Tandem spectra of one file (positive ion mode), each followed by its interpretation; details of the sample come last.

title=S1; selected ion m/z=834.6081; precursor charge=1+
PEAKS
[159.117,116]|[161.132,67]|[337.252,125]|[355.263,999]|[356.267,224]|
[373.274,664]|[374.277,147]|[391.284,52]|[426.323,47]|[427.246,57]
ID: Ion formula C48H84NO10+; adduct and structure open. Estimated probability 0.95. RT = 3.9 min.
Peaks:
- 427.246 C26H35O5+
- 426.323 C24H44NO5+
- 391.284 C24H39O4+
- 373.274 C24H37O3+
- 355.263 C24H35O2+
- 337.252 C24H33O+
- 161.132 C12H17+
- 159.117 C12H15+

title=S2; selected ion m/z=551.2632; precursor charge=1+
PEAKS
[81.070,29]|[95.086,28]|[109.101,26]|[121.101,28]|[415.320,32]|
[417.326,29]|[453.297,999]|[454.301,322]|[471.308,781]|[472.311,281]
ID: Likely formula C27H44O8S ([M+Na]+, ion C27H44NaO8S+). Estimated probability 0.92. RT = 4.3 min.
Peaks:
- 471.308 C27H44NaO5+
- 453.297 C27H42NaO4+

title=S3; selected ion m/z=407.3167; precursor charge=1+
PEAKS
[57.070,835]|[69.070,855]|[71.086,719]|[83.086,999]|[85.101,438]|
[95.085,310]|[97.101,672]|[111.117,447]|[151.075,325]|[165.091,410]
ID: Tentative composition C25H43O4+. Estimated probability 0.69. RT = 5.3 min.
Peaks:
- 165.091 C10H13O2+
- 151.075 C9H11O2+
- 111.117 C8H15+
- 97.101 C7H13+
- 95.085 C7H11+
- 85.101 C6H13+
- 83.086 C6H11+
- 71.086 C5H11+
- 69.070 C5H9+
- 57.070 C4H9+

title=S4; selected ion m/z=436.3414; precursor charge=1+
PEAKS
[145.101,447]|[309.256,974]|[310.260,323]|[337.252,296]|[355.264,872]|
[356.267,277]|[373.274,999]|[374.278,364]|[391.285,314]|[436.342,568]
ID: Ion formula C26H46NO4+; adduct and structure open. Likely class: Steroids and steroid derivatives. Estimated probability 0.91. RT = 4.7 min.
Peaks:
- 436.342 precursor
- 391.285 C24H39O4+
- 373.274 C24H37O3+
- 355.264 C24H35O2+
- 337.252 C24H33O+
- 309.256 C23H33+
- 145.101 C11H13+

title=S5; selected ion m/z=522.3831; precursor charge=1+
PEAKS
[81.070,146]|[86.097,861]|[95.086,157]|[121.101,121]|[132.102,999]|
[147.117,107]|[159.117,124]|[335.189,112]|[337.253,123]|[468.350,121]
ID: Likely formula C30H51NO6 ([M+H]+, ion C30H52NO6+). Estimated probability 0.94. RT = 4.2 min.
Candidates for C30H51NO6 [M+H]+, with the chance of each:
- 0.20 CC(C)CC(NC(=O)CCC(C)C1CCC2C3C(O)C(O)C4CC(O)CCC4(C)C3CCC12C)C(=O)O (in silico)
- 0.03 Ile/Leu-gMCA, CCC(C)C(NC(=O)CCC(C)C1CCC2C3C(O)C(O)C4CC(O)CCC4(C)C3CCC12C)C(=O)O (in silico)
- 0.77 something else
Peaks:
- 468.350 C30H46NO3+
- 159.117 C12H15+
- 147.117 C11H15+
- 132.102 C6H14NO2+
- 121.101 C9H13+
- 95.086 C7H11+
- 86.097 C5H12N+
- 81.070 C6H9+

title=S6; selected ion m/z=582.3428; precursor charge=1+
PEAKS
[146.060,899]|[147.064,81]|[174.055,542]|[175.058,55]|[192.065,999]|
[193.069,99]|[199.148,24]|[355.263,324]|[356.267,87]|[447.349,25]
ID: Likely formula C34H47NO7 ([M+H]+, ion C34H48NO7+). Estimated probability 0.96. RT = 5.0 min.
Candidates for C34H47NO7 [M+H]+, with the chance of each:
- 0.17 CC(CCC(=O)O)C1CCC2C3C(O)CC4CC(OC(=O)CC5C(=O)Nc6ccccc65)CCC4(C)C3CC(O)C12C (in silico)
- 0.83 something else
Peaks:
- 355.263 C24H35O2+
- 192.065 C10H10NO3+
- 174.055 C10H8NO2+
- 146.060 C9H8NO+

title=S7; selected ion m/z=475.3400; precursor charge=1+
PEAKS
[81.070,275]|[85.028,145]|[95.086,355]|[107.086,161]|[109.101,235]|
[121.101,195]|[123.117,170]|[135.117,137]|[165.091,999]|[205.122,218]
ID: Ion formula C29H47O5+; adduct and structure open. Likely class: Prenol lipids. Estimated probability 0.99. RT = 5.2 min.
Peaks:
- 205.122 C13H17O2+
- 165.091 C10H13O2+
- 135.117 C10H15+
- 123.117 C9H15+
- 121.101 C9H13+
- 109.101 C8H13+
- 107.086 C8H11+
- 95.086 C7H11+
- 85.028 C4H5O2+
- 81.070 C6H9+

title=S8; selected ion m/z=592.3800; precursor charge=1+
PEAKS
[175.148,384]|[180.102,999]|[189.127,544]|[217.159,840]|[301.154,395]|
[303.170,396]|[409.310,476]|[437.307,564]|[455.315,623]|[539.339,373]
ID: Ion formula C33H54NO8+; adduct and structure open. Estimated probability 0.95. RT = 4.6 min.
Peaks:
- 539.339 C33H47O6+
- 455.315 C29H43O4+
- 409.310 C28H41O2+
- 301.154 C14H23NO6+•
- 217.159 C15H21O+
- 189.127 C13H17O+
- 180.102 C10H14NO2+
- 175.148 C13H19+

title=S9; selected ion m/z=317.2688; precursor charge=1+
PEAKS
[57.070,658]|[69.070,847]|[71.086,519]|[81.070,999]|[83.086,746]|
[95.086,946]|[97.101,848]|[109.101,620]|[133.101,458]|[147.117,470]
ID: [M+H]+ of C18H36O4. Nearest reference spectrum 9,10-Dihydroxystearic acid, CCCCCCCCC(O)C(O)CCCCCCCC(=O)O; the fit is partial, so an isomer is as likely. Lipid shorthand: FA 18:0;O2. The spectrum does not place double bonds or branches. RT = 5.1 min.
Peaks:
- 109.101 C8H13+
- 97.101 C7H13+
- 95.086 C7H11+
- 83.086 C6H11+
- 81.070 C6H9+
- 71.086 C5H11+
- 69.070 C5H9+
- 57.070 C4H9+

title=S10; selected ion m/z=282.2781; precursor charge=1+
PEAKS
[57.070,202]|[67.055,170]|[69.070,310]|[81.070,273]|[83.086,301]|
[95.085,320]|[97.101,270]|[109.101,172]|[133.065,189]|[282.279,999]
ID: Ion formula C18H36NO+; adduct and structure open. Estimated probability 1.00. RT = 5.0 min.
Peaks:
- 282.279 precursor
- 109.101 C8H13+
- 97.101 C7H13+
- 95.085 C7H11+
- 83.086 C6H11+
- 81.070 C6H9+
- 69.070 C5H9+
- 67.055 C5H7+
- 57.070 C4H9+

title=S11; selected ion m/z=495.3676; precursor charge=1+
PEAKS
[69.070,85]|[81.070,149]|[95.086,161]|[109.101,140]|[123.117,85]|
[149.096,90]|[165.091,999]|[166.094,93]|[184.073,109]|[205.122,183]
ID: Likely formula C29H50O6 ([M+H]+, ion C29H51O6+). Estimated probability 0.92. RT = 4.9 min.
Peaks:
- 205.122 C13H17O2+
- 184.073 C9H12O4+•
- 165.091 C10H13O2+
- 149.096 C10H13O+
- 123.117 C9H15+
- 109.101 C8H13+
- 95.086 C7H11+
- 81.070 C6H9+
- 69.070 C5H9+

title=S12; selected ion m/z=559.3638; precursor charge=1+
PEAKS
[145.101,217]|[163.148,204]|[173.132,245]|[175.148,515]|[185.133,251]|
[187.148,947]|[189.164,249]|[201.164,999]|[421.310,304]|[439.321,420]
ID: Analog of ilexgeninA (CC1CCC2(C(=O)O)CCC3(C)C(=CCC4C5(C)CCC(O)C(C)(C(=O)O)C5CCC43C)C2C1(C)O); mass difference +56.0262, +C3H4O. Formula C33H50O7, [M+H]+. The scaffold is a hypothesis. RT = 4.4 min.
Peaks:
- 439.321 C29H43O3+
- 421.310 C29H41O2+
- 201.164 C15H21+
- 189.164 C14H21+
- 187.148 C14H19+
- 185.133 C14H17+
- 175.148 C13H19+
- 173.132 C13H17+
- 163.148 C12H19+
- 145.101 C11H13+

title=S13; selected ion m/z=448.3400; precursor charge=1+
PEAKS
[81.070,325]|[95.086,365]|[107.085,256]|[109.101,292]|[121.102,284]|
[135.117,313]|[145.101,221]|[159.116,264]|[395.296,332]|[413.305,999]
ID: Likely formula C27H42O4 ([M+NH4]+, ion C27H46NO4+). Estimated probability 0.93. RT = 4.7 min.
Peaks:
- 413.305 C27H41O3+
- 395.296 C27H39O2+
- 159.116 C12H15+
- 145.101 C11H13+
- 135.117 C10H15+
- 121.102 C9H13+
- 109.101 C8H13+
- 107.085 C8H11+
- 95.086 C7H11+
- 81.070 C6H9+

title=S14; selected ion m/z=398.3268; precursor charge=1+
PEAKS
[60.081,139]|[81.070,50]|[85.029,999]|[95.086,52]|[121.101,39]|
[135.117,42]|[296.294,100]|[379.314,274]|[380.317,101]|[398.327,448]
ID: acylcarnitine; CAR 16:1; C23H43NO4; [M+H]+. RT = 5.1 min.
Peaks:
- 398.327 precursor
- 296.294 C19H38NO+
- 135.117 C10H15+
- 95.086 C7H11+
- 85.029 C4H5O2+
- 81.070 C6H9+
- 60.081 C3H10N+

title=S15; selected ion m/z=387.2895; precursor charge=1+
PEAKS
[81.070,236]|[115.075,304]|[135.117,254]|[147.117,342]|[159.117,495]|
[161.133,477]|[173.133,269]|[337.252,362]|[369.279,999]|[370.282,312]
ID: Ion formula C25H39O3+; adduct and structure open. Likely class: Steroids and steroid derivatives. Estimated probability 1.00. RT = 4.6 min.
Peaks:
- 369.279 C25H37O2+
- 337.252 C24H33O+
- 173.133 C13H17+
- 161.133 C12H17+
- 159.117 C12H15+
- 147.117 C11H15+
- 135.117 C10H15+
- 115.075 C6H11O2+
- 81.070 C6H9+

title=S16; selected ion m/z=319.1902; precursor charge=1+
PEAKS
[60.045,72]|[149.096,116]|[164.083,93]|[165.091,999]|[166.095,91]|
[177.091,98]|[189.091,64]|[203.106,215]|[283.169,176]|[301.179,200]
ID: Ion formula C19H27O4+; adduct and structure open. Estimated probability 1.00. RT = 4.8 min.
Peaks:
- 301.179 C19H25O3+
- 283.169 C19H23O2+
- 203.106 C13H15O2+
- 189.091 C12H13O2+
- 177.091 C11H13O2+
- 165.091 C10H13O2+
- 149.096 C10H13O+

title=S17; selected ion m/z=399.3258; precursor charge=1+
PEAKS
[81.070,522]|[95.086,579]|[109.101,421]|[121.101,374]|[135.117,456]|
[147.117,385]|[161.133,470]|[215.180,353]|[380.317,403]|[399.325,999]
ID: Level 3: related to the [M+H-2H2O]+ ion of ChenoDeoxyCholic acid, CC(CCC(=O)O)C1CCC2C3C(O)CC4CC(O)CCC4(C)C3CCC12C, with +C3H6 (+42.0470 Da). That gives C27H43O2+. Treat the relationship as a lead only. RT = 5.0 min.
Peaks:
- 399.325 precursor
- 215.180 C16H23+
- 161.133 C12H17+
- 147.117 C11H15+
- 135.117 C10H15+
- 121.101 C9H13+
- 109.101 C8H13+
- 95.086 C7H11+
- 81.070 C6H9+

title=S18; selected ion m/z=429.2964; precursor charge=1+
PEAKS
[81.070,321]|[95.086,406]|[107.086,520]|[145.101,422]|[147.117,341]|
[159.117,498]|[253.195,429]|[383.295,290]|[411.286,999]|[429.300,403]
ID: Ion formula C27H41O4+; adduct and structure open. Estimated probability 1.00. RT = 4.6 min.
Peaks:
- 429.300 precursor
- 411.286 C27H39O3+
- 383.295 C26H39O2+
- 253.195 C19H25+
- 159.117 C12H15+
- 147.117 C11H15+
- 145.101 C11H13+
- 107.086 C8H11+
- 95.086 C7H11+
- 81.070 C6H9+

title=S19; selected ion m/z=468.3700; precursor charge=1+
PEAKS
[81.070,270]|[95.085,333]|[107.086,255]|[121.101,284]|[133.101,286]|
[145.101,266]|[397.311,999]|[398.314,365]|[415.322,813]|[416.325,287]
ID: [M+NH4]+ of C27H46O5: trihydroxycholestanoic acid, CC(CCCC(C)C1CCC2C3C(O)CC4CC(O)CCC4(C)C3CC(O)C12C)C(=O)O, or an isomer much like it. Likely class: Steroids and steroid derivatives. Estimated probability 0.95. RT = 5.0 min.
Candidates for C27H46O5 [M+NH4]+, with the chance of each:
- 0.43 trihydroxycholestanoic acid, CC(CCCC(C)C1CCC2C3C(O)CC4CC(O)CCC4(C)C3CC(O)C12C)C(=O)O
- 0.03 CC(CCCC(C)C1CC(O)C2C3C(O)CC4CC(O)CCC4(C)C3CCC12C)C(=O)O
- 0.54 something else
Peaks:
- 415.322 C27H43O3+
- 397.311 C27H41O2+
- 145.101 C11H13+
- 133.101 C10H13+
- 121.101 C9H13+
- 107.086 C8H11+
- 95.085 C7H11+
- 81.070 C6H9+

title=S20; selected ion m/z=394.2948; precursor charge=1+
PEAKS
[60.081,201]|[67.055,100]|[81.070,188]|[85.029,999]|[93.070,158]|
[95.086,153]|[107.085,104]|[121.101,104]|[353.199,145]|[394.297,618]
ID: Ion formula C23H40NO4+; adduct and structure open. Likely class: Fatty Acyls. Estimated probability 1.00. RT = 4.9 min.
Peaks:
- 394.297 precursor
- 121.101 C9H13+
- 107.085 C8H11+
- 95.086 C7H11+
- 93.070 C7H9+
- 85.029 C4H5O2+
- 81.070 C6H9+
- 67.055 C5H7+
- 60.081 C3H10N+

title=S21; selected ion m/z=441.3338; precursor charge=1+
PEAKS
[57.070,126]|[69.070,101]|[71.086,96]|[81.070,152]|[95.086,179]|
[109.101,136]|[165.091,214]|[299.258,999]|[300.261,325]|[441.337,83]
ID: Ion formula C29H45O3+; adduct and structure open. Estimated probability 0.96. RT = 4.9 min.
Peaks:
- 441.337 precursor
- 299.258 C18H35O3+
- 165.091 C10H13O2+
- 109.101 C8H13+
- 95.086 C7H11+
- 81.070 C6H9+
- 71.086 C5H11+
- 69.070 C5H9+
- 57.070 C4H9+

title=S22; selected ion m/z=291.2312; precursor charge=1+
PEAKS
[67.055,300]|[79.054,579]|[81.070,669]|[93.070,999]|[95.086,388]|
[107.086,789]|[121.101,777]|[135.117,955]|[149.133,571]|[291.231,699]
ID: Ion formula C19H31O2+; adduct and structure open. Likely class: Fatty Acyls. Estimated probability 1.00. RT = 4.7 min.
Peaks:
- 291.231 precursor
- 149.133 C11H17+
- 135.117 C10H15+
- 121.101 C9H13+
- 107.086 C8H11+
- 95.086 C7H11+
- 93.070 C7H9+
- 81.070 C6H9+
- 79.054 C6H7+
- 67.055 C5H7+

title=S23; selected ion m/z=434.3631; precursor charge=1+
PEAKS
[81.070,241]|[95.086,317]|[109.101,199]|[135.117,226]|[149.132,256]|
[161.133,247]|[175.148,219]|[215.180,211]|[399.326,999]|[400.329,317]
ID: Ion formula C27H48NO3+; adduct and structure open. Estimated probability 1.00. RT = 5.0 min.
Candidates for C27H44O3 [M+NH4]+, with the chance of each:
- 0.30 3-hydroxy-5-cholestenoic acid, CC(CCCC(C)C1CCC2C3CC=C4CC(O)CCC4(C)C3CCC12C)C(=O)O
- 0.70 something else
Peaks:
- 399.326 C27H43O2+
- 215.180 C16H23+
- 175.148 C13H19+
- 161.133 C12H17+
- 149.132 C11H17+
- 135.117 C10H15+
- 109.101 C8H13+
- 95.086 C7H11+
- 81.070 C6H9+

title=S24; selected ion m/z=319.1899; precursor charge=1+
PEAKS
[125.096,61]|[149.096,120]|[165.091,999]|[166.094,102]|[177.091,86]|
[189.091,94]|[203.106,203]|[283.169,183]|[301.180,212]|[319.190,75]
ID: Ion formula C19H27O4+; adduct and structure open. Estimated probability 1.00. RT = 4.3 min.
Peaks:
- 319.190 precursor
- 301.180 C19H25O3+
- 283.169 C19H23O2+
- 203.106 C13H15O2+
- 189.091 C12H13O2+
- 177.091 C11H13O2+
- 165.091 C10H13O2+
- 149.096 C10H13O+
- 125.096 C8H13O+

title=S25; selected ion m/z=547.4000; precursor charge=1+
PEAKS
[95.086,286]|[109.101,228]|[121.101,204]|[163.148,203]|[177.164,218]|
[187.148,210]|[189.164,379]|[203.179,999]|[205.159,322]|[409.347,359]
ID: Likely formula C33H54O6 ([M+H]+, ion C33H55O6+). Estimated probability 0.91. RT = 5.0 min.
Candidates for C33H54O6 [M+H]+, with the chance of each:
- 0.08 CC1(C)CCC2(C(=O)OCC(O)CO)CCC3(C)C(=CCC4C5(C)CC(O)C(O)C(C)(C)C5CCC43C)C2C1 (in silico)
- 0.06 CC1CCC2(C(=O)OCC(O)CO)CCC3(C)C(=CCC4C5(C)CC(O)C(O)C(C)(C)C5CCC43C)C2C1C (in silico)
- 0.86 something else
Peaks:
- 409.347 C29H45O+
- 205.159 C14H21O+
- 203.179 C15H23+
- 189.164 C14H21+
- 187.148 C14H19+
- 177.164 C13H21+
- 163.148 C12H19+
- 121.101 C9H13+
- 109.101 C8H13+
- 95.086 C7H11+

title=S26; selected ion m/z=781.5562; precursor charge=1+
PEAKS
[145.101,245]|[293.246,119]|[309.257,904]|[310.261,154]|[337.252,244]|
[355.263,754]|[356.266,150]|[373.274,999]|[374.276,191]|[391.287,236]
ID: Ion formula C48H77O8+; adduct and structure open. Likely class: Steroids and steroid derivatives. Estimated probability 1.00. RT = 4.8 min.
Peaks:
- 391.287 C24H39O4+
- 373.274 C24H37O3+
- 355.263 C24H35O2+
- 337.252 C24H33O+
- 309.257 C23H33+
- 293.246 C19H33O2+
- 145.101 C11H13+

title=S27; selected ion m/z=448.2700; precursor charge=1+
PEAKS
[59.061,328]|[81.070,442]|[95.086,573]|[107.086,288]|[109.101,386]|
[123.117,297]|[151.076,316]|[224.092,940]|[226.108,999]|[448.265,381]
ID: Ion formula C25H38NO6+; adduct and structure open. Estimated probability 0.90. RT = 5.1 min.
Peaks:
- 448.265 precursor
- 226.108 C11H16NO4+
- 224.092 C11H14NO4+
- 151.076 C9H11O2+
- 123.117 C9H15+
- 109.101 C8H13+
- 107.086 C8H11+
- 95.086 C7H11+
- 81.070 C6H9+

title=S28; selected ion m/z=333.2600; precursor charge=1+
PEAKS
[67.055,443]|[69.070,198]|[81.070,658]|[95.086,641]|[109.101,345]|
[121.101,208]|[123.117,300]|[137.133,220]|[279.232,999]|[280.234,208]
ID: Likely formula C18H36O5 ([M+H]+, ion C18H37O5+). Likely class: Fatty Acyls. Estimated probability 0.98. RT = 4.0 min.
Candidates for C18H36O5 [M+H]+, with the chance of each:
- 0.05 CCCCCC(O)C(O)CC(O)CCCCCCCCC(=O)O (in silico)
- 0.04 9,10,13-trihydroxystearic acid, CCCCCC(O)CCC(O)C(O)CCCCCCCC(=O)O
- 0.03 9,12,13-trihydroxyoctadecanoic acid, CCCCCC(O)C(O)CCC(O)CCCCCCCC(=O)O (in silico)
- 0.88 something else
Peaks:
- 279.232 C18H31O2+
- 137.133 C10H17+
- 123.117 C9H15+
- 121.101 C9H13+
- 109.101 C8H13+
- 95.086 C7H11+
- 81.070 C6H9+
- 69.070 C5H9+
- 67.055 C5H7+

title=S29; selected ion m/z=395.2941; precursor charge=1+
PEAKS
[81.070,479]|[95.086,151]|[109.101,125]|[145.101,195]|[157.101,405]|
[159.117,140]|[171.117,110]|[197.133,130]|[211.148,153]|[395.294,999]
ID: Ion formula C27H39O2+; adduct and structure open. Estimated probability 1.00. RT = 4.3 min.
Peaks:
- 395.294 precursor
- 211.148 C16H19+
- 197.133 C15H17+
- 171.117 C13H15+
- 159.117 C12H15+
- 157.101 C12H13+
- 145.101 C11H13+
- 109.101 C8H13+
- 95.086 C7H11+
- 81.070 C6H9+

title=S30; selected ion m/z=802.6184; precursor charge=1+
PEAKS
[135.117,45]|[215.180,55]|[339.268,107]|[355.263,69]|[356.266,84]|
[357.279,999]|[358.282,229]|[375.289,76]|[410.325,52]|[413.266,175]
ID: Ion formula C48H84NO8+; adduct and structure open. This ion alone may not settle the call. Estimated probability 0.98. RT = 5.0 min.
Peaks:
- 413.266 C26H37O4+
- 410.325 C24H44NO4+
- 375.289 C24H39O3+
- 357.279 C24H37O2+
- 355.263 C24H35O2+
- 339.268 C24H35O+
- 215.180 C16H23+
- 135.117 C10H15+

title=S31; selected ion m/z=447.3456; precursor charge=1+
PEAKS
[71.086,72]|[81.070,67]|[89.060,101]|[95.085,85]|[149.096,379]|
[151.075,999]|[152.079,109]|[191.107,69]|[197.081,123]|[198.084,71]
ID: Ion formula C28H47O4+; adduct and structure open. Estimated probability 0.92. RT = 5.4 min.
Candidates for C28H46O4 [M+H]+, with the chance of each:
- 0.45 13'-Carboxy-gamma-tocopherol, Cc1c(O)cc2c(c1C)OC(C)(CCCC(C)CCCC(C)CCCC(C)C(=O)O)CC2
- 0.05 COc1cc(C)c2c(c1)CCC(C)(CCCC(C)CCCC(C)CCCC(C)C(=O)O)O2
- 0.50 something else
Peaks:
- 197.081 C10H13O4+
- 191.107 C12H15O2+
- 151.075 C9H11O2+
- 149.096 C10H13O+
- 95.085 C7H11+
- 81.070 C6H9+
- 71.086 C5H11+

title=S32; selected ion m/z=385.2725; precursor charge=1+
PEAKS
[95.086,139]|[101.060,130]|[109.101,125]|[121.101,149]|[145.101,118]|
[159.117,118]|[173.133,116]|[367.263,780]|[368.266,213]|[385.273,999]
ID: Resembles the [M+H-H2O]+ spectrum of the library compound (CC(C=CC(=O)O)C1CCC2C3C(O)CC4CC(O)CCC4(C)C3CCC12C, m/z 373.2737); the precursor differs by +C. That gives C25H37O3+. The formula is firmer than the structure. RT = 4.4 min.
Peaks:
- 385.273 precursor
- 367.263 C25H35O2+
- 173.133 C13H17+
- 159.117 C12H15+
- 145.101 C11H13+
- 121.101 C9H13+
- 109.101 C8H13+
- 95.086 C7H11+

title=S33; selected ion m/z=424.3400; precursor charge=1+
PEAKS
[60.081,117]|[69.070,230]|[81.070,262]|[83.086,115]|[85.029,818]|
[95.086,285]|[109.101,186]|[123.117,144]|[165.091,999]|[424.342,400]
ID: Ion formula C25H46NO4+; adduct and structure open. Likely class: Fatty Acyls. Estimated probability 1.00. RT = 5.2 min.
Peaks:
- 424.342 precursor
- 165.091 C10H13O2+
- 123.117 C9H15+
- 109.101 C8H13+
- 95.086 C7H11+
- 85.029 C4H5O2+
- 83.086 C6H11+
- 81.070 C6H9+
- 69.070 C5H9+
- 60.081 C3H10N+

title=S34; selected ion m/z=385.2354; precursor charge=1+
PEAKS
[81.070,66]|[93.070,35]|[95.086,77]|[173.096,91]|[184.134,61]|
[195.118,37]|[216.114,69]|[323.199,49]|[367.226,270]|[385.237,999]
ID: Ion formula C24H33O4+; adduct and structure open. Estimated probability 0.99. RT = 4.2 min.
Peaks:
- 385.237 precursor
- 367.226 C24H31O3+
- 323.199 C22H27O2+
- 216.114 C14H16O2+•
- 195.118 C15H15+
- 173.096 C12H13O+
- 95.086 C7H11+
- 93.070 C7H9+
- 81.070 C6H9+

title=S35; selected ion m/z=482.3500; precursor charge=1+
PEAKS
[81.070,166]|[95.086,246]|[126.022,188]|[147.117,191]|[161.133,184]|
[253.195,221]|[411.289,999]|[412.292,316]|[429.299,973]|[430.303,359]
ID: Likely formula C27H44O6 ([M+NH4]+, ion C27H48NO6+). Estimated probability 0.97. RT = 4.6 min.
Peaks:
- 429.299 C27H41O4+
- 411.289 C27H39O3+
- 253.195 C19H25+
- 161.133 C12H17+
- 147.117 C11H15+
- 95.086 C7H11+
- 81.070 C6H9+

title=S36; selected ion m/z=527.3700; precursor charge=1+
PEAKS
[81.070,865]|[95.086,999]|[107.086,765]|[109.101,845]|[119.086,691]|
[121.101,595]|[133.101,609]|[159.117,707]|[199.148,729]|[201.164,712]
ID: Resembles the [M+H-H2O]+ spectrum of Asiatic Acid (CC1CCC2(C(=O)O)CCC3(C)C(=CCC4C5(C)CC(O)C(O)C(C)(CO)C5CCC43C)C2C1C, m/z 471.3469); the precursor differs by +C3H4O. Ion formula C33H51O5+. The link is tentative. RT = 3.9 min.
Peaks:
- 201.164 C15H21+
- 199.148 C15H19+
- 159.117 C12H15+
- 133.101 C10H13+
- 121.101 C9H13+
- 119.086 C9H11+
- 109.101 C8H13+
- 107.086 C8H11+
- 95.086 C7H11+
- 81.070 C6H9+

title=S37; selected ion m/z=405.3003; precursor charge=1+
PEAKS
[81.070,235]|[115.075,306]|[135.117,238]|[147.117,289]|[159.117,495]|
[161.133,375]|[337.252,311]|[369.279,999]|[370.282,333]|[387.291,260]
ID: Ion formula C25H41O4+; adduct and structure open. Likely class: Steroids and steroid derivatives. Estimated probability 1.00. RT = 4.6 min.
Peaks:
- 387.291 C25H39O3+
- 369.279 C25H37O2+
- 337.252 C24H33O+
- 161.133 C12H17+
- 159.117 C12H15+
- 147.117 C11H15+
- 135.117 C10H15+
- 115.075 C6H11O2+
- 81.070 C6H9+

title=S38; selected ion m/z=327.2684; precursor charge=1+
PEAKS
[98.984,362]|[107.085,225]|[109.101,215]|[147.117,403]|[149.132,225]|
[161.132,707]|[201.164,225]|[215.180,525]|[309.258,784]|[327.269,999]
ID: Ion formula C23H35O+; adduct and structure open. Estimated probability 1.00. RT = 4.8 min.
Peaks:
- 327.269 precursor
- 309.258 C23H33+
- 215.180 C16H23+
- 201.164 C15H21+
- 161.132 C12H17+
- 149.132 C11H17+
- 147.117 C11H15+
- 109.101 C8H13+
- 107.085 C8H11+

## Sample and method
Sample origin: Mus musculus
Acquired on: Q Exactive
Preparation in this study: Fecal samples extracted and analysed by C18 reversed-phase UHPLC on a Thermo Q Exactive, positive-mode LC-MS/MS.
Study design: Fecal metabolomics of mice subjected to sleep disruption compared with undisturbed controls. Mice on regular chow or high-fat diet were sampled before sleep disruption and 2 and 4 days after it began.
This injection: material: feces; time: day 4 of sleep disruption; method: C18 RP UHPLC, Q Exactive, positive mode; latitude and longitude as deposited: 42.06 N, 87.67 W; strain: C57BL/6N; treatment: control (no sleep disruption); medium: high-fat diet
Title: ONR MouseStudy
MassIVE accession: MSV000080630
